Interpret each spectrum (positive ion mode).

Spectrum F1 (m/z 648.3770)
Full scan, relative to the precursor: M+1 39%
100.112 ... 999 = C6H14N+
381.202 ... 260 = C19H29N2O6+
101.116 ... 210
380.197 ... 171 = C22H26N3O3+
216.103 ... 135 = C13H14NO2+
204.104 ... 124
134.097 ... 100 = C9H12N+
233.129 ... 90 = C13H17N2O2+
234.132 ... 87
382.203 ... 84
Interpretation: C36H50N5O6+; most likely C36H49N5O6 as [M+H]+. No structure assigned. Likely class: Carboxylic acids and derivatives. (p = 0.96). Elutes at 293 s. CE 30.
Candidates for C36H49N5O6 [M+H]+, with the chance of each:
0.09 CCC(C)C(NC(=O)C(CC(C)C)NC)C(=O)N1CCC2Oc3ccc(OC)c(c3)C=CNC(=O)C(Cc3ccccc3)NC(=O)C21 (in silico)
0.09 CCC(C)C(NC)C(=O)NC(C(=O)N1CCC2Oc3ccc(OC)c(c3)C=CNC(=O)C(Cc3ccccc3)NC(=O)C21)C(C)CC
0.04 CCC(C)C(NC)C(=O)NC(CC(C)C)C(=O)N1CCC2Oc3ccc(OC)c(c3)C=CNC(=O)C(Cc3ccccc3)NC(=O)C21
0.78 none of these

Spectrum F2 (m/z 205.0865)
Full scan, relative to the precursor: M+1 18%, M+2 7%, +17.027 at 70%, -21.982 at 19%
149.024 ... 999 = C8H5O3+
57.896 ... 242
86.911 ... 235
107.874 ... 225
Interpretation: Ion formula C12H13O3+; adduct and structure open. (p = 0.92). Elutes at 293 s. CE 30.
Candidates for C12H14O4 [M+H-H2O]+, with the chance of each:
0.11 Monobutyl phthalate, CCCCOC(=O)c1ccccc1C(=O)O
0.89 none of these

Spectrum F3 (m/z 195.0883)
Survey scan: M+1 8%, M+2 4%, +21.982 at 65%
153.077 ... 999 = C6H9N4O+
135.044 ... 855
58.065 ... 302 = C3H8N+
45.034 ... 183 = C2H5O+
67.029 ... 159 = C3H3N2+
136.048 ... 139
131.951 ... 81
154.968 ... 80
Interpretation: Ion formula C8H11N4O2+; adduct and structure open. (p = 0.93). Elutes at 294 s. CE 30.

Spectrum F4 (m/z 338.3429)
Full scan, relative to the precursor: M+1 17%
57.070 ... 999 = C4H9+
69.070 ... 930 = C5H9+
95.086 ... 777 = C7H11+
338.342 ... 757 = precursor
81.070 ... 691 = C6H9+
202.106 ... 601
97.101 ... 599 = C7H13+
Interpretation: Ion formula C22H44NO+; adduct and structure open. (p = 0.99). Elutes at 294 s. CE 30.

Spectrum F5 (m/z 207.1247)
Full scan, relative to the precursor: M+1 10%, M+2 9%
165.114 ... 999 = C8H13N4+
166.098 ... 336 = C8H12N3O+
124.088 ... 330 = C6H10N3+
115.964 ... 264
149.060 ... 257
148.088 ... 195 = C8H10N3+
83.060 ... 180 = C4H7N2+
Interpretation: Ion formula C10H15N4O+; adduct and structure open. (p = 0.95). Elutes at 294 s. CE 30.

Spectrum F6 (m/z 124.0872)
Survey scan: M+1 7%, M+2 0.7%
124.087 ... 999 = precursor
42.034 ... 354 = C2H4N+
83.061 ... 34 = C4H7N2+
59.049 ... 18
69.034 ... 11
96.045 ... 9
Interpretation: C6H10N3+; most likely C6H9N3 as [M+H]+. No structure assigned. (p = 0.92). Elutes at 295 s. CE 30.
Candidates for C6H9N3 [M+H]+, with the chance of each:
0.26 2,4,6-trimethyl-1,3,5-triazine, Cc1nc(C)nc(C)n1
0.10 3,3'-Iminobispropanenitrile, N#CCCNCCC#N
0.03 2,5-dimethylpyrimidin-4-amine, Cc1ncc(C)c(N)n1
0.61 none of these

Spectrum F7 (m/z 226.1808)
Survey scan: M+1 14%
180.175 ... 999 = C12H22N+
163.148 ... 687 = C12H19+
83.086 ... 644 = C6H11+
81.070 ... 632 = C6H9+
95.086 ... 472 = C7H11+
97.101 ... 413 = C7H13+
226.181 ... 364 = precursor
107.086 ... 355 = C8H11+
121.102 ... 327 = C9H13+
69.070 ... 280 = C5H9+
Interpretation: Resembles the [M+H-H2O]+ spectrum of FA 13:1;O2 (m/z 227.1642); the precursor differs by +HN -O. 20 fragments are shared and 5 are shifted. That gives C13H24NO2+. Probably O replaced by NH (such as acid to amide); the site is not known. The scaffold is a hypothesis. Elutes at 295 s. CE 30.

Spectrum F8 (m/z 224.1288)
165.055 ... 999 = C9H9O3+
224.129 ... 963 = precursor
93.070 ... 546 = C7H9+
121.065 ... 421 = C8H9O+
155.975 ... 353
58.065 ... 343 = C3H8N+
177.956 ... 252
156.983 ... 247
200.973 ... 233
79.055 ... 186 = C6H7+
Interpretation: Ion formula C12H18NO3+; adduct and structure open. (p = 1.00). Elutes at 296 s. CE 30.

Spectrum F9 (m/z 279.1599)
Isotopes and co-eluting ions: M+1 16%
149.024 ... 999 = C8H5O3+
219.057 ... 108
85.028 ... 107
95.086 ... 88 = C7H11+
81.070 ... 75 = C6H9+
279.158 ... 73 = precursor
57.070 ... 62 = C4H9+
67.054 ... 61 = C5H7+
190.051 ... 61
150.027 ... 58
Interpretation: Level 3: C16H22O4 | [M+H]+ | Dibutyl phthalate or isomer | CCCCOC(=O)c1ccccc1C(=O)OCCCC Could also be Diisobutyl phthalate (CC(C)COC(=O)c1ccccc1C(=O)OCC(C)C). (Benzenoids / Benzene and substituted derivatives). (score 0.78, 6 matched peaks). Elutes at 297 s. CE 30.

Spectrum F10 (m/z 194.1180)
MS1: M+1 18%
194.118 ... 999 = precursor
135.044 ... 574 = C8H7O2+
153.078 ... 430
58.065 ... 244 = C3H8N+
176.071 ... 80
67.029 ... 54
89.060 ... 51
45.034 ... 33 = C2H5O+
136.048 ... 25
59.073 ... 15
Interpretation: Ion formula C11H16NO2+; adduct and structure open. (p = 0.98). Elutes at 297 s. CE 30.
Candidates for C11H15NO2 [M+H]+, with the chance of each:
0.07 CNC(C)Cc1cccc(C(=O)O)c1 (in silico)
0.06 1,3-Benzodioxolylbutanamine, CCC(N)Cc1ccc2c(c1)OCO2
0.87 none of these

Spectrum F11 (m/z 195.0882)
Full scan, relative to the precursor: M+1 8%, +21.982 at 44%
153.078 ... 999 = C6H9N4O+
135.044 ... 478
58.065 ... 208 = C3H8N+
89.060 ... 101
131.951 ... 85
45.034 ... 83 = C2H5O+
67.029 ... 78 = C3H3N2+
136.048 ... 69
154.968 ... 68
Interpretation: Ion formula C8H11N4O2+; adduct and structure open. (p = 0.93). Elutes at 298 s. CE 30.

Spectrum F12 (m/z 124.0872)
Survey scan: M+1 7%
124.087 ... 999 = precursor
42.034 ... 370 = C2H4N+
83.061 ... 30 = C4H7N2+
59.049 ... 17
96.045 ... 8
Interpretation: Ion formula C6H10N3+; adduct and structure open. (p = 0.98). Elutes at 299 s. CE 30.

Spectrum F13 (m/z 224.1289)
224.129 ... 999 = precursor
165.055 ... 960 = C9H9O3+
93.070 ... 531 = C7H9+
121.065 ... 382 = C8H9O+
156.983 ... 340
155.976 ... 327
58.065 ... 313 = C3H8N+
200.973 ... 290
177.957 ... 285
79.054 ... 175 = C6H7+
Interpretation: Ion formula C12H18NO3+; adduct and structure open. (p = 1.00). Elutes at 300 s. CE 30.

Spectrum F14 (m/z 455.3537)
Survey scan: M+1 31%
123.117 ... 999 = C9H15+
81.070 ... 559 = C6H9+
135.118 ... 464 = C10H15+
121.101 ... 429 = C9H13+
109.102 ... 426 = C8H13+
95.086 ... 406 = C7H11+
455.352 ... 368 = precursor
69.071 ... 317 = C5H9+
326.687 ... 302
189.164 ... 299 = C14H21+
Interpretation: Ion formula C30H47O3+; adduct and structure open. Likely class: Prenol lipids. (p = 0.98). Elutes at 300 s. CE 30.

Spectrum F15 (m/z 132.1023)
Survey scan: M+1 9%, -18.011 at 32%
86.097 ... 999 = C5H12N+
88.004 ... 292
111.021 ... 187
89.002 ... 136
112.018 ... 90
97.010 ... 80
42.034 ... 75 = C2H4N+
132.102 ... 51 = precursor
87.100 ... 49
100.014 ... 45
Interpretation: C6H14NO2+; most likely C6H13NO2 as [M+H]+. No structure assigned. Likely class: Carboxylic acids and derivatives. (p = 0.96). Elutes at 301 s. CE 30.
Candidates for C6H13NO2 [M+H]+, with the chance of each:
0.13 Leucine, CC(C)CC(N)C(=O)O
0.06 Isoleucine, CCC(C)C(N)C(=O)O
0.04 Norleucine, CCCCC(N)C(=O)O
0.77 none of these

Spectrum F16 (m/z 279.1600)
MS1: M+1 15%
149.024 ... 999 = C8H5O3+
57.070 ... 91 = C4H9+
219.058 ... 82
279.157 ... 77 = precursor
81.070 ... 74 = C6H9+
67.055 ... 70 = C5H7+
95.086 ... 65 = C7H11+
150.028 ... 58
190.051 ... 47
71.086 ... 44
Interpretation: Tentative: Dibutyl phthalate (C16H22O4, [M+H]+), CCCCOC(=O)c1ccccc1C(=O)OCCCC, or a close isomer. Could also be Diisobutyl phthalate (CC(C)COC(=O)c1ccccc1C(=O)OCC(C)C). Compound class: Benzenoids / Benzene and substituted derivatives. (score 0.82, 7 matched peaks). Elutes at 301 s. CE 30.

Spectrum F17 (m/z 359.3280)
240.233 ... 999 = C15H30NO+
241.235 ... 90
53.946 ... 55
183.791 ... 53
Interpretation: Ion formula C20H43N2O3+; adduct and structure open. (p = 0.94). Elutes at 302 s. CE 30.

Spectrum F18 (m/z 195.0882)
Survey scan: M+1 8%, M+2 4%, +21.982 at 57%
153.078 ... 999 = C6H9N4O+
135.045 ... 669
58.065 ... 253 = C3H8N+
92.967 ... 134
45.034 ... 132 = C2H5O+
89.060 ... 119
136.048 ... 98
67.029 ... 83 = C3H3N2+
126.973 ... 79
59.056 ... 73
Interpretation: Ion formula C8H11N4O2+; adduct and structure open. (p = 0.93). Elutes at 302 s. CE 30.

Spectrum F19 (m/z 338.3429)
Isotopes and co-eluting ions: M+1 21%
69.070 ... 999 = C5H9+
83.086 ... 988 = C6H11+
57.070 ... 580 = C4H9+
81.070 ... 470 = C6H9+
149.132 ... 425 = C11H17+
326.794 ... 423
92.044 ... 410
135.118 ... 370
Interpretation: Ion formula C22H44NO+; adduct and structure open. (p = 0.97). Elutes at 303 s. CE 30.

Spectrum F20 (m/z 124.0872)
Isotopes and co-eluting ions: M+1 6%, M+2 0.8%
124.087 ... 999 = precursor
42.034 ... 362 = C2H4N+
83.061 ... 36 = C4H7N2+
59.049 ... 18
Interpretation: Ion formula C6H10N3+; adduct and structure open. (p = 0.98). Elutes at 303 s. CE 30.

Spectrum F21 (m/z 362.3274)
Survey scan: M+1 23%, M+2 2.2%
362.327 ... 999 = precursor
132.102 ... 127 = C6H14NO2+
194.139 ... 107 = C8H20NO4+
176.129 ... 41 = C8H18NO3+
318.299 ... 32
114.092 ... 30 = C6H12NO+
256.264 ... 27 = C16H34NO+
53.931 ... 21
126.868 ... 20
Interpretation: Ion formula C20H44NO4+; adduct and structure open. Likely class: Organooxygen compounds. (p = 1.00). Elutes at 303 s. CE 30.

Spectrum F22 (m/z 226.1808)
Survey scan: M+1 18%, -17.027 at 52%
180.176 ... 999 = C12H22N+
163.149 ... 976 = C12H19+
83.086 ... 899 = C6H11+
81.070 ... 736 = C6H9+
209.154 ... 685 = C13H21O2+
69.071 ... 601 = C5H9+
107.085 ... 572 = C8H11+
57.070 ... 548 = C4H9+
97.102 ... 544 = C7H13+
110.078 ... 531
Interpretation: Ion formula C13H24NO2+; adduct and structure open. (p = 0.97). Elutes at 304 s. CE 30.

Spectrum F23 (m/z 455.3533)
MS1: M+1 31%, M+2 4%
123.117 ... 999 = C9H15+
109.102 ... 869 = C8H13+
437.244 ... 763
135.117 ... 733 = C10H15+
455.354 ... 597 = precursor
121.101 ... 497 = C9H13+
95.086 ... 487 = C7H11+
203.178 ... 388
81.070 ... 385 = C6H9+
437.337 ... 355
Interpretation: Ion formula C30H47O3+; adduct and structure open. Likely class: Prenol lipids. (p = 1.00). Elutes at 305 s. CE 30.

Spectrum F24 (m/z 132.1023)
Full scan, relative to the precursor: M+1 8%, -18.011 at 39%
86.097 ... 999 = C5H12N+
88.004 ... 368
111.021 ... 207
89.002 ... 192
42.034 ... 120 = C2H4N+
112.018 ... 119
97.010 ... 108
79.000 ... 49
98.007 ... 45
132.103 ... 40 = precursor
Interpretation: C6H14NO2+; most likely C6H13NO2 as [M+H]+. No structure assigned. Likely class: Carboxylic acids and derivatives. (p = 0.97). Elutes at 305 s. CE 30.
Candidates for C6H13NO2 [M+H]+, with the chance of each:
0.13 Leucine, CC(C)CC(N)C(=O)O
0.06 Isoleucine, CCC(C)C(N)C(=O)O
0.04 Norleucine, CCCCC(N)C(=O)O
0.77 none of these

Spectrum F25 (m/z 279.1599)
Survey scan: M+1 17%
149.024 ... 999 = C8H5O3+
59.049 ... 108
57.070 ... 103 = C4H9+
219.058 ... 81
150.027 ... 66
95.086 ... 64 = C7H11+
81.070 ... 62 = C6H9+
69.070 ... 58 = C5H9+
123.117 ... 58 = C9H15+
279.156 ... 53
Interpretation: [M+H]+ of C16H22O4. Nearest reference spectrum Dibutyl phthalate, O(CCCC)C(=O)c1ccccc1C(=O)OCCCC; the fit is partial, so an isomer is as likely. Ambiguous: Diisobutyl phthalate (CC(C)COC(=O)c1ccccc1C(=O)OCC(C)C) fits too. Compound class: Benzenoids / Benzene and substituted derivatives. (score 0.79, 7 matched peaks). Elutes at 305 s. CE 30.

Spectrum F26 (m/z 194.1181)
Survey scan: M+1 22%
194.118 ... 999 = precursor
135.044 ... 602 = C8H7O2+
153.078 ... 460
58.065 ... 250 = C3H8N+
137.097 ... 131 = C9H13O+
121.102 ... 96 = C9H13+
176.071 ... 76
67.029 ... 53
89.060 ... 38
177.128 ... 34
Interpretation: Ion formula C11H16NO2+; adduct and structure open. (p = 0.99). Elutes at 306 s. CE 30.

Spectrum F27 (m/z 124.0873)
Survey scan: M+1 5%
124.087 ... 999 = precursor
42.034 ... 346 = C2H4N+
83.061 ... 32 = C4H7N2+
59.049 ... 16
96.044 ... 8
Interpretation: C6H10N3+; most likely C6H9N3 as [M+H]+. No structure assigned. (p = 0.92). Elutes at 307 s. CE 30.
Candidates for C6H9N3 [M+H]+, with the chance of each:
0.43 2,4,6-trimethyl-1,3,5-triazine, Cc1nc(C)nc(C)n1
0.10 3,3'-Iminobispropanenitrile, N#CCCNCCC#N
0.03 2,5-dimethylpyrimidin-4-amine, Cc1ncc(C)c(N)n1
0.44 none of these

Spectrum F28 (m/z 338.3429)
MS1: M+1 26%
83.086 ... 999 = C6H11+
57.070 ... 571 = C4H9+
69.070 ... 391 = C5H9+
338.344 ... 388 = precursor
97.102 ... 365 = C7H13+
109.101 ... 352 = C8H13+
163.150 ... 322
259.243 ... 309
123.117 ... 298 = C9H15+
305.138 ... 279
Interpretation: Ion formula C22H44NO+; adduct and structure open. (p = 1.00). Elutes at 307 s. CE 30.

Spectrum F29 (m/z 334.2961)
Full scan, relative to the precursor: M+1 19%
334.296 ... 999 = precursor
242.249 ... 407 = C15H32NO+
286.274 ... 149 = C17H36NO2+
166.108 ... 84 = C6H16NO4+
86.060 ... 59 = C4H8NO+
58.065 ... 55 = C3H8N+
74.060 ... 48 = C3H8NO+
243.253 ... 38
88.076 ... 32 = C4H10NO+
316.284 ... 25
Interpretation: Ion formula C18H40NO4+; adduct and structure open. Likely class: Organonitrogen compounds. (p = 0.99). Elutes at 308 s. CE 30.

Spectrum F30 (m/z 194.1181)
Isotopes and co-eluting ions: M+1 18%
194.118 ... 999 = precursor
135.044 ... 598 = C8H7O2+
153.078 ... 557
58.065 ... 258 = C3H8N+
163.040 ... 167
176.071 ... 92
67.029 ... 55
89.060 ... 52
45.034 ... 40 = C2H5O+
136.048 ... 34
Interpretation: Ion formula C11H16NO2+; adduct and structure open. (p = 0.99). Elutes at 310 s. CE 30.

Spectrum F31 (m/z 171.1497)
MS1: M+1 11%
89.071 ... 999 = C3H9N2O+
46.065 ... 988 = C2H8N+
171.150 ... 731 = precursor
72.044 ... 566 = C3H6NO+
83.086 ... 202 = C6H11+
130.966 ... 174
84.024 ... 112
Interpretation: 3-Cyclohexyl-1,1-dimethylurea, CN(C)C(=O)NC1CCCCC1; C9H18N2O, [M+H]+. No standard was run. Likely class: Organic carbonic acids and derivatives. (p = 0.90). Elutes at 310 s. CE 30.
Candidates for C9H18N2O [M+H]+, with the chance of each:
0.90 3-Cyclohexyl-1,1-dimethylurea, CN(C)C(=O)NC1CCCCC1
0.10 none of these

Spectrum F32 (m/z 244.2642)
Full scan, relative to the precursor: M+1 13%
244.264 ... 999 = precursor
62.060 ... 614 = C2H8NO+
57.070 ... 444 = C4H9+
71.086 ... 338 = C5H11+
85.101 ... 188 = C6H13+
226.181 ... 22
58.065 ... 17
58.073 ... 13
140.143 ... 13
Interpretation: C15H34NO+; most likely C15H33NO as [M+H]+. No structure assigned. (p = 0.99). Elutes at 311 s. CE 30.
Candidates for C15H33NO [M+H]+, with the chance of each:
0.16 2-(tridecan-2-ylamino)ethanol, CCCCCCCCCCCC(C)NCCO
0.84 none of these

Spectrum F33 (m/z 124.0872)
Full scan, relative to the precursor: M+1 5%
124.087 ... 999 = precursor
42.034 ... 355 = C2H4N+
83.061 ... 29 = C4H7N2+
59.049 ... 16
Interpretation: Ion formula C6H10N3+; adduct and structure open. (p = 0.98). Elutes at 311 s. CE 30.

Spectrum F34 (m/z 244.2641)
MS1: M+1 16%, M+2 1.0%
244.264 ... 999 = precursor
62.060 ... 886 = C2H8NO+
57.070 ... 662 = C4H9+
71.086 ... 426 = C5H11+
85.101 ... 242 = C6H13+
72.089 ... 59
58.073 ... 54
63.064 ... 42
86.104 ... 38
162.810 ... 30
Interpretation: Ion formula C15H34NO+; adduct and structure open. (p = 1.00). Elutes at 311 s. CE 30.

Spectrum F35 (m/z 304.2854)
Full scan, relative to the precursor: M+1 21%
304.286 ... 999 = precursor
122.082 ... 769 = C4H12NO3+
57.070 ... 639 = C4H9+
71.086 ... 404 = C5H11+
74.060 ... 330 = C3H8NO+
85.101 ... 279 = C6H13+
58.065 ... 260 = C3H8N+
56.050 ... 211 = C3H6N+
256.263 ... 198 = C16H34NO+
88.076 ... 155 = C4H10NO+
Interpretation: Ion formula C17H38NO3+; adduct and structure open. Likely class: Organonitrogen compounds. (p = 0.97). Elutes at 312 s. CE 30.

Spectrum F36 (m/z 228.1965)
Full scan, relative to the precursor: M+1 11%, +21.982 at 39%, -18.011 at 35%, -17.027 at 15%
95.086 ... 999 = C7H11+
109.101 ... 558 = C8H13+
81.070 ... 415 = C6H9+
83.086 ... 354 = C6H11+
175.149 ... 311 = C13H19+
97.102 ... 254 = C7H13+
67.055 ... 246 = C5H7+
69.070 ... 229 = C5H9+
55.990 ... 147
79.036 ... 146
Interpretation: Ion formula C13H26NO2+; adduct and structure open. (p = 1.00). Elutes at 313 s. CE 30.

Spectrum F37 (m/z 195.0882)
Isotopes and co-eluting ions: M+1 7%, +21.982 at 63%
153.078 ... 999 = C6H9N4O+
135.044 ... 579
58.065 ... 216 = C3H8N+
67.029 ... 131 = C3H3N2+
89.060 ... 94
45.034 ... 90 = C2H5O+
136.048 ... 80
168.030 ... 65
70.998 ... 65
56.037 ... 56
Interpretation: Ion formula C8H11N4O2+; adduct and structure open. (p = 0.93). Elutes at 313 s. CE 30.

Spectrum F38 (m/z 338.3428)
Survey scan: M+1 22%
97.102 ... 999 = C7H13+
83.086 ... 707 = C6H11+
95.086 ... 662 = C7H11+
69.070 ... 587 = C5H9+
338.344 ... 585 = precursor
71.086 ... 549 = C5H11+
57.070 ... 468 = C4H9+
123.117 ... 418 = C9H15+
109.102 ... 350 = C8H13+
135.117 ... 344 = C10H15+
Interpretation: Tentative: FA 22:1 amide (C22H43NO, [M+H]+). Class: fatty acid amide. Elutes at 313 s. CE 30.

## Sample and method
Source: Chryseobacterium timonianum
Instrument: Thermo Orbitrap Exploris 120
Run details: group: psychrophile; strain: isolate C5; method: positive ion mode; material: sterilized milk culture; treatment: psychrophilic isolate inoculated, 6.5 C for 10 days; chromatography: Reversed phase; ACQUITY UPLC HSS T3 (150 x 2.1mm,1.8um)
Dataset: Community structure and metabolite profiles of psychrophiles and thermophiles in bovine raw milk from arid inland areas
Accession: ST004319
